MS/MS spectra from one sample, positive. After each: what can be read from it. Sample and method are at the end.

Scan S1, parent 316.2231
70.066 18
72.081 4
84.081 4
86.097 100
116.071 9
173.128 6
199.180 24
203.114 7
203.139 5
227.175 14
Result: Assigned ions: 199.180 C11H23N2O+, 86.097 C5H12N+, 70.066 C4H8N+. C15H30N3O4+; most likely C15H29N3O4 as [M+H]+. No structure assigned. Elutes at 0.9 min.

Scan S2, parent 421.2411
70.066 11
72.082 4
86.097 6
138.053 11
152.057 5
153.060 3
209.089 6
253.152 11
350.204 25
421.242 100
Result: C19H34N4NaO5+; most likely C19H34N4O5 as [M+Na]+. No structure assigned. Likely class: Polypeptides. Another ion of the same compound would help confirm this. Elutes at 0.9 min.

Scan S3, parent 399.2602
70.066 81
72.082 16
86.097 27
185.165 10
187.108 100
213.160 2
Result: C19H35N4O5+; most likely C19H34N4O5 as [M+H]+. No structure assigned. Likely class: Polypeptides. Elutes at 0.9 min.
Possible structures for C19H34N4O5 [M+H]+ (probability): 0.06 CC(C)CC(N)C(=O)NC(C(=O)N1CCCC1C(=O)NC(C)C(=O)O)C(C)C (in silico); 0.04 CCC(C)C(N)C(=O)NC(C(=O)N1CCCC1C(=O)NC(C)C(=O)O)C(C)C (in silico); 0.04 CCC(C)C(NC(=O)C(N)C(C)C)C(=O)N1CCCC1C(=O)NC(C)C(=O)O (in silico); 0.86 none of these

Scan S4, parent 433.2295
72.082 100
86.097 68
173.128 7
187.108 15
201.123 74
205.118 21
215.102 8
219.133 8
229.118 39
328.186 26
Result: C18H33N4O8+; most likely C18H32N4O8 as [M+H]+. No structure assigned. Likely class: Polypeptides. Elutes at 0.9 min.

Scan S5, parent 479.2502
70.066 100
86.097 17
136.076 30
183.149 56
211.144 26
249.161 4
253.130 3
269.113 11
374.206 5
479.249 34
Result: C23H35N4O7+; most likely C23H34N4O7 as [M+H]+. No structure assigned. Likely class: Polypeptides. Elutes at 0.9 min.
Possible structures for C23H34N4O7 [M+H]+ (probability): 0.13 CCC(C)C(NC(=O)C1CCCN1)C(=O)NC(Cc1ccc(O)cc1)C(=O)NC(CO)C(=O)O (in silico); 0.09 CC(C)CC(NC(=O)C1CCCN1)C(=O)NC(Cc1ccc(O)cc1)C(=O)NC(CO)C(=O)O (in silico); 0.78 none of these

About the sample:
Species: Solanum tuberosum
Mass spectrometer: Orbitrap
Material: tuber skin (periderm)
Extract: methanol with 1% acetic acid
Keywords: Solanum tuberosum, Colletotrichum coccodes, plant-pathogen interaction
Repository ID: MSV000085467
